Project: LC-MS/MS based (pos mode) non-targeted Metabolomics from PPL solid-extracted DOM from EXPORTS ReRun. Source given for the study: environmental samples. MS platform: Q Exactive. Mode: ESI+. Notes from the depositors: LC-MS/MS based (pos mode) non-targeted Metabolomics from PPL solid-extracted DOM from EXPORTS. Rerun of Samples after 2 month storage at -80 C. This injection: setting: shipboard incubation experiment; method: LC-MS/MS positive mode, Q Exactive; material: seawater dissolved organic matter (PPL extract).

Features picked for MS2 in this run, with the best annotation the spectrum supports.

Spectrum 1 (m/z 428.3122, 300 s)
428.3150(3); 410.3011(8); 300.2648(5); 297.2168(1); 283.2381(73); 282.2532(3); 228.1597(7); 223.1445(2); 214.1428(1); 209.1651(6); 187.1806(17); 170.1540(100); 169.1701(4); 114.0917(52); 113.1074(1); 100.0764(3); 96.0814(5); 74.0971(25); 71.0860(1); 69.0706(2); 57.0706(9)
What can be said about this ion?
C22H42N3O5+; most likely C22H41N3O5 as [M+H]+. No structure assigned. Class: Fatty Acyls.
Peak assignments: 57.0706 = C4H9+; 74.0971 = C4H12N+; 96.0814 = C6H10N+; 114.0917 = C6H12NO+; 169.1701 = C10H21N2+; 170.1540 = C10H20NO+; 187.1806 = C10H23N2O+; 209.1651 = C12H21N2O+; 228.1597 = C12H22NO3+; 283.2381 = C16H31N2O2+; 300.2648 = C16H34N3O2+; 428.3150 = precursor

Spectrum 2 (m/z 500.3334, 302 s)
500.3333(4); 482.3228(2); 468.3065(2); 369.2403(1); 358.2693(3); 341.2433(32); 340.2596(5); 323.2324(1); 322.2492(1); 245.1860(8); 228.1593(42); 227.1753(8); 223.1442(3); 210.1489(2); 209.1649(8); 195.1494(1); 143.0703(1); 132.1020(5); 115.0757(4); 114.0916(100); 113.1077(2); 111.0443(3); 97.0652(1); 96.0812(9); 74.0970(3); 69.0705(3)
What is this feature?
C25H46N3O7+; most likely C25H45N3O7 as [M+H]+. No structure assigned. Class: Fatty Acyls.
Peak assignments: 96.0812 = C6H10N+; 114.0916 = C6H12NO+; 132.1020 = C6H14NO2+; 209.1649 = C12H21N2O+; 227.1753 = C12H23N2O2+; 228.1593 = C12H22NO3+; 245.1860 = C12H25N2O3+; 340.2596 = C18H34N3O3+; 500.3333 = precursor
Ranked candidates for C25H45N3O7 [M+H]+: 0.13 COC(=O)CCCCC(=O)NCCCCCC(=O)NCCCCCC(=O)NCCCCCC(=O)O (in silico); 0.87 other

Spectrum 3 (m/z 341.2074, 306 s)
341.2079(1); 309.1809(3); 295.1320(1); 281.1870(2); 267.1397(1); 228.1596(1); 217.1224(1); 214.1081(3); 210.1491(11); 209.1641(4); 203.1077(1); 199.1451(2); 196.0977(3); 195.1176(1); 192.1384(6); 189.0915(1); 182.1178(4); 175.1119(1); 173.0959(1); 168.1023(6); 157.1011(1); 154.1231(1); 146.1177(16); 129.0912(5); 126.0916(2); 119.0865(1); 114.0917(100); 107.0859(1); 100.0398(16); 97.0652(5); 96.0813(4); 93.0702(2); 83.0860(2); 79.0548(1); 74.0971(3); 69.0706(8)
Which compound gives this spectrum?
Ion formula C17H29N2O5+; adduct and structure open.
Peak assignments: 69.0706 = C5H9+; 97.0652 = C6H9O+; 100.0398 = C4H6NO2+; 114.0917 = C6H12NO+; 129.0912 = C7H13O2+; 146.1177 = C7H16NO2+; 168.1023 = C9H14NO2+; 192.1384 = C12H18NO+; 210.1491 = C12H20NO2+; 341.2079 = precursor

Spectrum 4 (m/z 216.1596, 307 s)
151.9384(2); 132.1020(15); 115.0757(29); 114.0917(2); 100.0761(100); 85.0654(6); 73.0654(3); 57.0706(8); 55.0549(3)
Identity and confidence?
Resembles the [M+H]+ spectrum of Val-C5:0 (CCCCC(=O)NC(C(=O)O)C(C)C, m/z 202.1438); the precursor differs by +CH2. 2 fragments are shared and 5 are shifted. That gives C11H21NO3 ([M+H]+). Probably one more CH2 (methylated form or homolog); the site is not known.
Peak assignments: 57.0706 = C4H9+; 73.0654 = C4H9O+; 85.0654 = C5H9O+; 100.0761 = C5H10NO+; 114.0917 = C6H12NO+; 115.0757 = C6H11O2+; 132.1020 = C6H14NO2+ (C5H8O lost)

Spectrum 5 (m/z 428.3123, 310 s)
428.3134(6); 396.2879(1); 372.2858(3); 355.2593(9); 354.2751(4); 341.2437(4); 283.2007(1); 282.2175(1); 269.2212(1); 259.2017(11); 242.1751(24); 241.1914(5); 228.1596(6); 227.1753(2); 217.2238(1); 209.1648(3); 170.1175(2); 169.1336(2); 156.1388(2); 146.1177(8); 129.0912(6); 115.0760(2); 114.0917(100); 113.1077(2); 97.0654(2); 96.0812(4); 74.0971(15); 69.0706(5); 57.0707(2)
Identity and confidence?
C22H42N3O5+; most likely C22H41N3O5 as [M+H]+. No structure assigned.
Peak assignments: 69.0706 = C5H9+; 74.0971 = C4H12N+; 114.0917 = C6H12NO+; 129.0912 = C7H13O2+; 146.1177 = C7H16NO2+; 228.1596 = C12H22NO3+; 241.1914 = C13H25N2O2+; 242.1751 = C13H24NO3+; 259.2017 = C13H27N2O3+; 341.2437 = C18H33N2O4+ (C4H9NO lost); 355.2593 = C19H35N2O4+ (C3H7NO lost); 428.3134 = precursor
Ranked candidates for C22H41N3O5 [M+H]+: 0.17 CCC(=O)NCCCCCC(=O)NCCCCCC(=O)NCCCCCC(=O)OC (in silico); 0.83 other

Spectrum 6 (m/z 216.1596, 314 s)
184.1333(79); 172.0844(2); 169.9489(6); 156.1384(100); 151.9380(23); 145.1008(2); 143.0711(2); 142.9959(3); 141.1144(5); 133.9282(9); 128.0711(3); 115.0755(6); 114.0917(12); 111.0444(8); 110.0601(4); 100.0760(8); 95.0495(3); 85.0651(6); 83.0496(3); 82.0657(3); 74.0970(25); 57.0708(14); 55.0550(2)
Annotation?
Ion formula C11H22NO3+; adduct and structure open. Class: Fatty Acyls.
Peak assignments: 57.0708 = C4H9+; 74.0970 = C4H12N+; 85.0651 = C5H9O+; 100.0760 = C5H10NO+; 110.0601 = C6H8NO+; 111.0444 = C6H7O2+; 114.0917 = C6H12NO+; 115.0755 = C6H11O2+; 156.1384 = C9H18NO+ (C2H4O2 lost); 184.1333 = C10H18NO2+ (CH4O lost)

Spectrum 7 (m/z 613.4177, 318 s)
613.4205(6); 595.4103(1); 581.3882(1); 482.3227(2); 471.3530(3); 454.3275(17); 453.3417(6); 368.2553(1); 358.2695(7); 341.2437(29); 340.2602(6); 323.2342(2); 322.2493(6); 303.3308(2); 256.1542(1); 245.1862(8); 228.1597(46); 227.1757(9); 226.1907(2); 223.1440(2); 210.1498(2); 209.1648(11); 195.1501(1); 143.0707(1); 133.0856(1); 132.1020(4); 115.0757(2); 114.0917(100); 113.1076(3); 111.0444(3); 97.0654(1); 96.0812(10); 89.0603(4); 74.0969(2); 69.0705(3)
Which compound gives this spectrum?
C31H57N4O8+; most likely C31H56N4O8 as [M+H]+. No structure assigned.
Peak assignments: 96.0812 = C6H10N+; 114.0917 = C6H12NO+; 132.1020 = C6H14NO2+; 209.1648 = C12H21N2O+; 227.1757 = C12H23N2O2+; 228.1597 = C12H22NO3+; 245.1862 = C12H25N2O3+; 322.2493 = C18H32N3O2+; 340.2602 = C18H34N3O3+; 341.2437 = C18H33N2O4+; 613.4205 = precursor

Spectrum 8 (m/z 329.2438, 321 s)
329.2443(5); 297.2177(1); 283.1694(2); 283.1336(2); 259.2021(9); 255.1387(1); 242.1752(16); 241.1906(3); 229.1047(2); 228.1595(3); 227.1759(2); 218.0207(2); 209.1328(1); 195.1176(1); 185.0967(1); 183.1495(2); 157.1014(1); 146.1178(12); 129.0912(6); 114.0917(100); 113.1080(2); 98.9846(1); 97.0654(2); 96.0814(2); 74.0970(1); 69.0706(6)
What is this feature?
C17H33N2O4+; most likely C17H32N2O4 as [M+H]+. No structure assigned. Class: Fatty Acyls.
Peak assignments: 69.0706 = C5H9+; 114.0917 = C6H12NO+; 129.0912 = C7H13O2+; 146.1178 = C7H16NO2+; 242.1752 = C13H24NO3+ (C4H9NO lost); 259.2021 = C13H27N2O3+ (C4H6O lost); 329.2443 = precursor
Ranked candidates for C17H32N2O4 [M+H]+: 0.30 methyl 6-[6-(butanoylamino)hexanoylamino]hexanoate, CCCC(=O)NCCCCCC(=O)NCCCCCC(=O)OC; 0.70 other

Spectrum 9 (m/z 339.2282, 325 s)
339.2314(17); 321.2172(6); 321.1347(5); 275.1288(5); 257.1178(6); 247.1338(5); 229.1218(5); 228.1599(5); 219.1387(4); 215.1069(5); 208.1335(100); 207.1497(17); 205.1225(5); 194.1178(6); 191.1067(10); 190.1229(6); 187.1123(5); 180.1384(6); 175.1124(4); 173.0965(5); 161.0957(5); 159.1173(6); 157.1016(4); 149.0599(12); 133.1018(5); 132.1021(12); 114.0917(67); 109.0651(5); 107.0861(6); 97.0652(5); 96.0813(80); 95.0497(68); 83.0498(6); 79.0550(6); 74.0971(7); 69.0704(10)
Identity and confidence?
C18H31N2O4+; most likely C18H30N2O4 as [M+H]+. No structure assigned.
Peak assignments: 69.0704 = C5H9+; 74.0971 = C4H12N+; 79.0550 = C6H7+; 83.0498 = C5H7O+; 95.0497 = C6H7O+; 96.0813 = C6H10N+; 97.0652 = C6H9O+; 107.0861 = C8H11+; 109.0651 = C7H9O+; 114.0917 = C6H12NO+; 132.1021 = C6H14NO2+; 133.1018 = C10H13+; 149.0599 = C9H9O2+; 157.1016 = C12H13+; 159.1173 = C12H15+; 161.0957 = C11H13O+; 173.0965 = C12H13O+; 175.1124 = C12H15O+; 180.1384 = C11H18NO+; 190.1229 = C12H16NO+; 191.1067 = C12H15O2+; 194.1178 = C11H16NO2+; 205.1225 = C13H17O2+; 207.1497 = C12H19N2O+; 208.1335 = C12H18NO2+; 219.1387 = C14H19O2+; 228.1599 = C12H22NO3+; 247.1338 = C15H19O3+ (C3H12N2O lost); 339.2314 = precursor

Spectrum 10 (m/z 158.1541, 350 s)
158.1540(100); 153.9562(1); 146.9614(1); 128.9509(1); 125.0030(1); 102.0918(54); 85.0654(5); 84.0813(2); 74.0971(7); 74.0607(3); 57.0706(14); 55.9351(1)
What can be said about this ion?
C9H20NO+; most likely C9H19NO as [M+H]+. No structure assigned.
Peak assignments: 57.0706 = C4H9+; 74.0607 = C3H8NO+ (C6H12 lost); 74.0971 = C4H12N+ (C5H8O lost); 85.0654 = C5H9O+ (C4H11N lost); 102.0918 = C5H12NO+ (C4H8 lost); 158.1540 = precursor

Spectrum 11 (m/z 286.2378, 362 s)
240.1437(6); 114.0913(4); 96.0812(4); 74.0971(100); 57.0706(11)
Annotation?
C16H32NO3+; most likely C16H31NO3 as [M+H]+. No structure assigned.
Peak assignments: 57.0706 = C4H9+; 74.0971 = C4H12N+; 114.0913 = C6H12NO+

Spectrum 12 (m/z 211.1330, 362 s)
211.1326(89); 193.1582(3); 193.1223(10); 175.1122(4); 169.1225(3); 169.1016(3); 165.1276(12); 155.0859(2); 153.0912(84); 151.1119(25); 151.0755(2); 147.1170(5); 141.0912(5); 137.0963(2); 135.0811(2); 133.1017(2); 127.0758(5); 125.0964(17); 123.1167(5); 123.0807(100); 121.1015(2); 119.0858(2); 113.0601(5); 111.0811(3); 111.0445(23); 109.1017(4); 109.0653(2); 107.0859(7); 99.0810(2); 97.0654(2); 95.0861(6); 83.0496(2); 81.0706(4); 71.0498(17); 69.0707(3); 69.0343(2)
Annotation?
Ion formula C12H19O3+; adduct and structure open.
Peak assignments: 71.0498 = C4H7O+; 95.0861 = C7H11+; 107.0859 = C8H11+; 109.1017 = C8H13+; 111.0445 = C6H7O2+; 113.0601 = C6H9O2+ (C6H10O lost); 123.0807 = C8H11O+ (C4H8O2 lost); 123.1167 = C9H15+ (C3H4O3 lost); 125.0964 = C8H13O+ (C4H6O2 lost); 127.0758 = C7H11O2+ (C5H8O lost); 141.0912 = C8H13O2+ (C4H6O lost); 147.1170 = C11H15+ (CH2O2 + H2O lost); 151.1119 = C10H15O+ (C2H4O2 lost); 153.0912 = C9H13O2+ (C3H6O lost); 165.1276 = C11H17O+ (CH2O2 lost); 193.1223 = C12H17O2+ (H2O lost); 211.1326 = precursor
